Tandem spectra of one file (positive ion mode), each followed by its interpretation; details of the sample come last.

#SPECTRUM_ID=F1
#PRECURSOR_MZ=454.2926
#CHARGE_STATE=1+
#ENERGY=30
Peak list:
(57.070,9) [C4H9+]
(62.060,21) [C2H8NO+]
(71.086,6) [C5H11+]
(85.102,4)
(95.086,4)
(282.279,9) [C18H36NO+]
(313.273,100) [C19H37O3+]
(393.239,8)
(436.282,7) [C21H43NO6P+]
(454.293,5) [precursor]
Interpretation: Lipid: LPE 16:0 (C21H44NO7P, [M+H]+). Retention time: 17.9 min.

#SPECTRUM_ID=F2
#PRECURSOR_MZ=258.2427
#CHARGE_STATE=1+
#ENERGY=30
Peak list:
(57.070,8) [C4H9+]
(58.065,3) [C3H8N+]
(62.060,7) [C2H8NO+]
(71.085,4) [C5H11+]
(72.044,8) [C3H6NO+]
(212.238,6)
(230.248,49) [C14H32NO+]
(230.275,2)
(240.232,20) [C15H30NO+]
(258.243,100) [precursor]
Interpretation: C15H32NO2+; most likely C15H31NO2 as [M+H]+. No structure assigned. Likely class: Carboxylic acids and derivatives. Estimated probability 0.93. Retention time: 17.9 min.
Possible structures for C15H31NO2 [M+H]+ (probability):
  CCCCCCCCCCCCN(C=O)CCO (in silico) 20%
  none of these 80%

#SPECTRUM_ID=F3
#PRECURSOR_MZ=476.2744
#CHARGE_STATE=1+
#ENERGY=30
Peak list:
(71.086,3)
(107.967,10)
(120.966,7)
(176.993,4) [C3H7NaO5P+]
(195.002,11) [C3H9NaO6P+]
(283.202,4)
(313.273,28) [C19H37O3+]
(415.221,26) [C19H37NaO6P+]
(433.233,100) [C19H39NaO7P+]
(476.275,70) [precursor]
Interpretation: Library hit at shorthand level: LPE 16:0 | C21H44NO7P | [M+Na]+. Belongs to lysophosphatidylethanolamine. Retention time: 17.9 min.

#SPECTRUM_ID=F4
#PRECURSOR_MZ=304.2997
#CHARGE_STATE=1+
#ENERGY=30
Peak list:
(57.070,2) [C4H9+]
(71.085,1) [C5H11+]
(76.072,1)
(80.050,15) [C5H6N+]
(85.102,1) [C6H13+]
(304.300,100) [precursor]
Interpretation: Ion formula C21H38N+; adduct and structure open. Likely class: Pyridines and derivatives. Estimated probability 1.00. Retention time: 18.0 min.

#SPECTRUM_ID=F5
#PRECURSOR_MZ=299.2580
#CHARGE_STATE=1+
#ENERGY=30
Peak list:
(57.034,11) [C3H5O+]
(57.070,25) [C4H9+]
(69.070,6) [C5H9+]
(71.086,16) [C5H11+]
(81.070,6) [C6H9+]
(83.086,5) [C6H11+]
(85.102,11) [C6H13+]
(95.086,8) [C7H11+]
(109.101,4) [C8H13+]
(299.259,100) [precursor]
Interpretation: Ion formula C18H35O3+; adduct and structure open. Estimated probability 1.00. Retention time: 18.0 min.

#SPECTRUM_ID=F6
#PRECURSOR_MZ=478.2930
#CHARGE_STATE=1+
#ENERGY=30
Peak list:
(62.060,15) [C2H8NO+]
(66.058,13)
(107.967,40)
(196.781,14)
(337.273,100) [C21H37O3+]
Interpretation: Fragments are those of a lysophosphatidylethanolamine. Mass fits LPE 18:2, C23H44NO7P, as [M+H]+. Retention time: 18.0 min.

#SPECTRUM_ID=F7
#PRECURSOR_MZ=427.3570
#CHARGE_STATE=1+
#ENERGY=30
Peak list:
(95.086,80) [C7H11+]
(107.967,88)
(109.101,80) [C8H13+]
(175.149,76) [C13H19+]
(177.164,79) [C13H21+]
(189.164,100) [C14H21+]
(201.164,69) [C15H21+]
(205.159,73) [C14H21O+]
(409.345,92)
(427.359,82) [precursor]
Interpretation: Ion formula C29H47O2+; adduct and structure open. Estimated probability 1.00. Retention time: 18.0 min.

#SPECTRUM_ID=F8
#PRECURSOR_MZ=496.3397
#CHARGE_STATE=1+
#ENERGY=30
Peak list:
(57.070,2)
(60.081,6) [C3H10N+]
(86.097,19) [C5H12N+]
(104.107,90) [C5H14NO+]
(125.000,7) [C2H6O4P+]
(184.073,100) [C5H15NO4P+]
(258.110,1)
(313.273,3)
(478.330,12) [C24H49NO6P+]
(496.340,76) [precursor]
Interpretation: Fragments are those of a lysophosphatidylcholine. Mass fits LPC 16:0, C24H50NO7P, as [M+H]+. Retention time: 18.1 min.

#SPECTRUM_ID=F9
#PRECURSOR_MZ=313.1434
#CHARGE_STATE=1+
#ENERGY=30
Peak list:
(57.070,5) [C4H9+]
(67.054,7) [C5H7+]
(91.055,100) [C7H7+]
(107.967,35)
(113.060,7) [C6H9O2+]
(149.023,47) [C8H5O3+]
(205.087,6)
Interpretation: [M+H]+ of C19H20O4: Benzyl butyl phthalate, CCCCOC(=O)c1ccccc1C(=O)OCc1ccccc1, or an isomer much like it. Estimated probability 0.91. Retention time: 18.1 min.
Possible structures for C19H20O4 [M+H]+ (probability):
  Benzyl butyl phthalate, CCCCOC(=O)c1ccccc1C(=O)OCc1ccccc1 91%
  none of these 9%

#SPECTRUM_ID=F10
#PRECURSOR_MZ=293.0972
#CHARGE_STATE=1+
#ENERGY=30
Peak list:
(65.080,1)
(123.024,90) [C7H4FO+]
(123.941,2)
(174.826,1)
(197.060,15) [C13H9O2+]
(257.271,1)
(293.097,100) [precursor]
Interpretation: C19H14FO2+; most likely C19H13FO2 as [M+H]+. No structure assigned. Likely class: Benzene and substituted derivatives. Estimated probability 0.98. Retention time: 18.1 min.
Possible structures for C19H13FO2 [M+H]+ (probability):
  (2-fluorophenyl)-(4-phenoxyphenyl)methanone, O=C(c1ccc(Oc2ccccc2)cc1)c1ccccc1F 14%
  (4-fluorophenyl)-(4-phenoxyphenyl)methanone, O=C(c1ccc(F)cc1)c1ccc(Oc2ccccc2)cc1 6%
  none of these 80%

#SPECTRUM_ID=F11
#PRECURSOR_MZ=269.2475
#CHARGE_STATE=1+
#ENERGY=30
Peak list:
(69.070,75) [C5H9+]
(83.086,27) [C6H11+]
(95.086,33) [C7H11+]
(97.102,24) [C7H13+]
(109.101,100) [C8H13+]
(121.101,23) [C9H13+]
(123.117,55) [C9H15+]
(137.132,42) [C10H17+]
(233.227,32) [C17H29+]
(269.247,60) [precursor]
Interpretation: C17H33O2+; most likely C17H32O2 as [M+H]+. No structure assigned. Estimated probability 0.85. Retention time: 18.1 min.
Possible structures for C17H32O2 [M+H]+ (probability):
  CC(O)CC1C(C)(O)CCC2C(C)(C)CCCC21C 16%
  none of these 84%

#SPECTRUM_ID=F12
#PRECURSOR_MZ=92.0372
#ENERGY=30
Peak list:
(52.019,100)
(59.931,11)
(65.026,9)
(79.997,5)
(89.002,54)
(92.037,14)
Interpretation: Unassigned. Retention time: 18.1 min.

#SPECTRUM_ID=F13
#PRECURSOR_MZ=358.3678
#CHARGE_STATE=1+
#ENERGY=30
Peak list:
(57.070,1) [C4H9+]
(70.065,2)
(85.101,1) [C6H13+]
(88.076,4)
(102.091,1)
(106.086,4)
(107.967,1)
(211.000,1)
(340.358,5) [C22H46NO+]
(358.368,100) [precursor]
Interpretation: Ion formula C22H48NO2+; adduct and structure open. Estimated probability 1.00. Retention time: 18.1 min.

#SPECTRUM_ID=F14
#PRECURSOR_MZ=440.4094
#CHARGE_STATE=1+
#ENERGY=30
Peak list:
(62.060,7) [C2H8NO+]
(84.051,3)
(102.091,6) [C5H12NO+]
(107.967,7)
(184.890,7)
(256.822,3)
(283.263,29) [C18H35O2+]
(340.320,31) [C21H42NO2+]
(440.410,100) [precursor]
Interpretation: C27H54NO3+; most likely C27H53NO3 as [M+H]+. No structure assigned. Estimated probability 0.94. Retention time: 18.1 min.
Possible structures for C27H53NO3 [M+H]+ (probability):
  CCCCCCCCCCCCCCCC(=O)OCCN1C(C)(C)CC(O)CC1(C)C (in silico) 20%
  none of these 80%

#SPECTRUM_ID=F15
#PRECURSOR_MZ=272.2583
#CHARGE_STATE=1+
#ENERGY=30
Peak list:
(57.070,13) [C4H9+]
(62.060,88) [C2H8NO+]
(71.086,5) [C5H11+]
(85.102,7) [C6H13+]
(107.967,62)
(212.237,8) [C14H30N+]
(230.247,38) [C14H32NO+]
(254.247,13)
(255.232,18) [C16H31O2+]
(272.259,100) [precursor]
Interpretation: NAE 14:0, C16H33NO2, [M+H]+; N-acylethanolamine by its class-specific fragments. Retention time: 18.1 min.

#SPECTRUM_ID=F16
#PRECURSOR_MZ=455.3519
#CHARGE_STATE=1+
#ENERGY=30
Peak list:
(81.070,21) [C6H9+]
(95.086,47) [C7H11+]
(107.085,19) [C8H11+]
(109.101,22) [C8H13+]
(135.117,25) [C10H15+]
(147.116,19) [C11H15+]
(201.164,17) [C15H21+]
(261.185,18) [C17H25O2+]
(437.342,37) [C30H45O2+]
(455.352,100) [precursor]
Interpretation: Ion formula C30H47O3+; adduct and structure open. Estimated probability 1.00. Retention time: 18.2 min.

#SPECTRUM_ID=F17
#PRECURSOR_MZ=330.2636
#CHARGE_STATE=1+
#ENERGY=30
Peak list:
(55.055,8) [C4H7+]
(57.070,8) [C4H9+]
(76.039,100) [C2H6NO2+]
(83.086,10) [C6H11+]
(95.085,9) [C7H11+]
(107.967,16)
(219.211,13) [C16H27+]
(237.222,8) [C16H29O+]
(312.253,60) [C18H34NO3+]
(330.264,7) [precursor]
Interpretation: Level 3: C18H35NO4 | [M+H]+ | 3-hydroxyhexadecanoyl glycine or isomer | CCCCCCCCCCCCCC(O)CC(=O)NCC(=O)O Chain, branch and double-bond positions are not determined. Retention time: 18.2 min.

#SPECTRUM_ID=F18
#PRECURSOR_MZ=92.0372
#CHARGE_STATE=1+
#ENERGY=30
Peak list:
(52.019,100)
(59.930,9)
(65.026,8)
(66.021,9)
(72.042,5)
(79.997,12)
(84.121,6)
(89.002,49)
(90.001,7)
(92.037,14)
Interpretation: No annotation. Retention time: 18.2 min.

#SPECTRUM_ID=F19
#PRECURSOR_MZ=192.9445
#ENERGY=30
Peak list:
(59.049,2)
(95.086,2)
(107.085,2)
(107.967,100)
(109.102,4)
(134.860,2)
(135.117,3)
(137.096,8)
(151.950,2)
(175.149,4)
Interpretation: Unknown. Retention time: 18.2 min.

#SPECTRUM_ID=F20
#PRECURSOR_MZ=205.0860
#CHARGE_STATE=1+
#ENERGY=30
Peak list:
(57.070,9) [C4H9+]
(87.044,1)
(121.028,2)
(123.080,1)
(149.023,100) [C8H5O3+]
Interpretation: Ion formula C12H13O3+; adduct and structure open. Estimated probability 1.00. Retention time: 18.3 min.

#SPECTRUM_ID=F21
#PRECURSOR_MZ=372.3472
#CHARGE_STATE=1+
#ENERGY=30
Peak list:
(70.065,10) [C4H8N+]
(73.047,9)
(88.076,65) [C4H10NO+]
(91.058,5)
(106.086,17) [C4H12NO2+]
(107.967,6)
(286.011,7)
(311.294,28) [C20H39O2+]
(356.071,12)
(372.347,100) [precursor]
Interpretation: C22H46NO3+; most likely C22H45NO3 as [M+H]+. No structure assigned. Likely class: Fatty Acyls. Estimated probability 0.95. Retention time: 18.4 min.
Possible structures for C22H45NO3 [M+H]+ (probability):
  N,N-bis(2-hydroxyethyl)octadecanamide, CCCCCCCCCCCCCCCCCC(=O)N(CCO)CCO 28%
  2-(2-hydroxyethylamino)ethyl octadecanoate, CCCCCCCCCCCCCCCCCC(=O)OCCNCCO 24%
  none of these 48%

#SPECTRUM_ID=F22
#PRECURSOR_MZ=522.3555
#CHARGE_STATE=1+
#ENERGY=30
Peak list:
(58.037,3)
(60.081,4) [C3H10N+]
(86.097,20) [C5H12N+]
(104.107,77) [C5H14NO+]
(107.967,6)
(125.000,6) [C2H6O4P+]
(184.073,100) [C5H15NO4P+]
(492.815,3)
(504.346,8) [C26H51NO6P+]
(522.356,74) [precursor]
Interpretation: Fragments are those of a lysophosphatidylcholine. Mass fits LPC 18:1, C26H52NO7P, as [M+H]+. Retention time: 18.4 min.

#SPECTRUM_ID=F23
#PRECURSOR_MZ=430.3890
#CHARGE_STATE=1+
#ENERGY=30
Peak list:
(57.070,3)
(97.101,2)
(107.967,7)
(185.154,5) [C11H21O2+]
(301.987,1)
(311.294,100) [C20H39O2+]
(430.389,65) [precursor]
Interpretation: Ion formula C25H52NO4+; adduct and structure open. Likely class: Fatty Acyls. Estimated probability 0.93. Retention time: 18.5 min.
Possible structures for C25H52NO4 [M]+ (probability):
  bis(2-hydroxyethyl)-methyl-(2-octadecanoyloxyethyl)azanium, CCCCCCCCCCCCCCCCCC(=O)OCC[N+](C)(CCO)CCO 36%
  none of these 64%

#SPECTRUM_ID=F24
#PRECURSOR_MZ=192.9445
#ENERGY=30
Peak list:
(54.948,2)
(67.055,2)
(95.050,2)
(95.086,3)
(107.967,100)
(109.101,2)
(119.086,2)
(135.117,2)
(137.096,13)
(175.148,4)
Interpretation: Not annotated. Retention time: 18.5 min.

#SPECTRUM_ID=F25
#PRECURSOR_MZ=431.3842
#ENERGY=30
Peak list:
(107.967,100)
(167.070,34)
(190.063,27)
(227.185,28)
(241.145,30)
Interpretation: No confident match or formula. Retention time: 18.5 min.

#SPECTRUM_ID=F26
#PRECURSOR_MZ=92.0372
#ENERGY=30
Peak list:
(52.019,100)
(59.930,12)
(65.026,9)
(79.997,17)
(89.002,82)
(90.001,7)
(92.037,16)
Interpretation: Not annotated. Retention time: 18.6 min.

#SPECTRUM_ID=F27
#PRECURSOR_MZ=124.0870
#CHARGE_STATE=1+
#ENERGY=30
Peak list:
(51.077,6)
(83.061,9) [C4H7N2+]
(124.087,100) [precursor]
Interpretation: Ion formula C6H10N3+; adduct and structure open. This ion alone may not settle the call. Estimated probability 0.91. Retention time: 18.6 min.

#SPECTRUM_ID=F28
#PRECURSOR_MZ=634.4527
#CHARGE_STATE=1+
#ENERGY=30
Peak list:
(57.070,21) [C4H9+]
(71.086,51) [C5H11+]
(85.102,24) [C6H13+]
(89.060,100) [C4H9O2+]
(133.086,71) [C6H13O3+]
(177.112,35) [C8H17O4+]
(247.205,27) [C17H27O+]
(291.232,38) [C19H31O2+]
(617.428,48) [C33H61O10+]
(634.451,27) [precursor]
Interpretation: C33H60O10, [M+NH4]+: Nonoxynol-9 or an isomer (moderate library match). CCCCCCCCCc1ccc(OCCOCCOCCOCCOCCOCCOCCOCCOCCO)cc1. Compound class: Benzenoids / Phenol ethers. Retention time: 18.6 min.

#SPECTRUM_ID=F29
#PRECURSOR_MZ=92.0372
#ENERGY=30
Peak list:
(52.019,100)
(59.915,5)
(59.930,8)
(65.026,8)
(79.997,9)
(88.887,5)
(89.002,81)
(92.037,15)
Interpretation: No confident match or formula. Retention time: 18.7 min.

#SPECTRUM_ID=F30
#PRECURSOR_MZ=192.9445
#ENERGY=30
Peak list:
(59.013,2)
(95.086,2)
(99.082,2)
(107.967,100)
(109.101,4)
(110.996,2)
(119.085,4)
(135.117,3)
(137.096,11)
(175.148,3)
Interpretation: No annotation. Retention time: 18.7 min.

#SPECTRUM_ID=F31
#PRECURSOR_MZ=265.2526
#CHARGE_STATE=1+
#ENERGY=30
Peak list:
(55.055,14) [C4H7+]
(69.070,25) [C5H9+]
(83.086,23) [C6H11+]
(95.086,16) [C7H11+]
(107.086,12) [C8H11+]
(109.101,19) [C8H13+]
(123.117,14) [C9H15+]
(135.117,15) [C10H15+]
(247.242,38) [C18H31+]
(265.252,100) [precursor]
Interpretation: Ion formula C18H33O+; adduct and structure open. Estimated probability 1.00. Retention time: 18.7 min.

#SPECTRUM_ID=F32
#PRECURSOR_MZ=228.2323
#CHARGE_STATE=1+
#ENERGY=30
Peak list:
(67.054,5) [C5H7+]
(81.070,7) [C6H9+]
(83.086,6) [C6H11+]
(95.086,15) [C7H11+]
(97.101,4) [C7H13+]
(109.101,9) [C8H13+]
(175.148,14)
(193.159,9)
(211.170,4)
(228.232,100) [precursor]
Interpretation: C14H30NO+; most likely C14H29NO as [M+H]+. No structure assigned. Estimated probability 0.94. Retention time: 18.7 min.
Possible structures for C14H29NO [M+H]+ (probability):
  2-aminotetradec-3-en-1-ol, CCCCCCCCCCC=CC(N)CO 27%
  none of these 73%

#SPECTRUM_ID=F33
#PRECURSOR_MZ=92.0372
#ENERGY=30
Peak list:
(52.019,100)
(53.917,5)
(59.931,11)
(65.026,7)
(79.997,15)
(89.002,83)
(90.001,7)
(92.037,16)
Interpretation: No confident match or formula. Retention time: 18.7 min.

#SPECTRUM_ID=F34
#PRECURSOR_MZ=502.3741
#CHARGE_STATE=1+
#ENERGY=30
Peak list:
(71.086,24) [C5H11+]
(85.102,20) [C6H13+]
(89.060,54)
(121.065,29) [C8H9O+]
(133.086,37)
(165.091,26) [C10H13O2+]
(247.206,20) [C17H27O+]
(291.232,23)
(359.207,100) [C18H31O7+]
(485.348,82) [C27H49O7+]
Interpretation: C27H52NO7+; most likely C27H48O7 as [M+NH4]+. No structure assigned. Likely class: Benzene and substituted derivatives. Estimated probability 0.87. Retention time: 18.8 min.
Possible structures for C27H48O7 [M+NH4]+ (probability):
  CCCCCCC(C)(C)c1ccc(OCCOCCOCCOCCOCCOCCO)cc1 13%
  CCCCCCCCCc1ccc(OCCOCCOCCOCCOCCOCCO)cc1 12%
  none of these 75%

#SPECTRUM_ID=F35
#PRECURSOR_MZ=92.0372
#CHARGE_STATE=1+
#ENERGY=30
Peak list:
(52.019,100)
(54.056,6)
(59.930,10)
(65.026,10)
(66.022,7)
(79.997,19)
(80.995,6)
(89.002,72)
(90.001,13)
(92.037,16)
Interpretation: No confident match or formula. Retention time: 18.8 min.

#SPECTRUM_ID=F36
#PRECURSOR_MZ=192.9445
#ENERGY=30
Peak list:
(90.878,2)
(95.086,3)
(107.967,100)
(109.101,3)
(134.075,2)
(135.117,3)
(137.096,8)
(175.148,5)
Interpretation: No confident match or formula. Retention time: 18.8 min.

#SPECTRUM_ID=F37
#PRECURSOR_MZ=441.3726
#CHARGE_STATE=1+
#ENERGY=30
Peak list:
(95.086,86) [C7H11+]
(107.086,38) [C8H11+]
(107.967,37)
(109.101,42) [C8H13+]
(121.101,37) [C9H13+]
(135.117,35) [C10H15+]
(163.148,42) [C12H19+]
(203.180,42) [C15H23+]
(423.362,100) [C30H47O+]
(441.373,74) [precursor]
Interpretation: Ion formula C30H49O2+; adduct and structure open. Likely class: Prenol lipids. Estimated probability 1.00. Retention time: 18.9 min.

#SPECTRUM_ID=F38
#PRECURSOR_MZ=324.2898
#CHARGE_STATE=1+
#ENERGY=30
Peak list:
(62.060,100) [C2H8NO+]
(67.054,4) [C5H7+]
(81.070,6) [C6H9+]
(95.086,9) [C7H11+]
(107.967,11)
(109.101,5) [C8H13+]
(208.941,11)
(306.282,6)
(307.264,9) [C20H35O2+]
(324.291,40) [precursor]
Interpretation: N-acylethanolamine; NAE 18:2; C20H37NO2; [M+H]+. Double-bond position and branching are not determined. Retention time: 18.9 min.

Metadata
Instrument: Thermo Q Exactive Orbitrap
Run type: pooled QC
This injection: chromatography: Reversed phase; Thermo Hypersil GOLD aQ (100 x 2.1mm,1.9um); material: Feces
Title: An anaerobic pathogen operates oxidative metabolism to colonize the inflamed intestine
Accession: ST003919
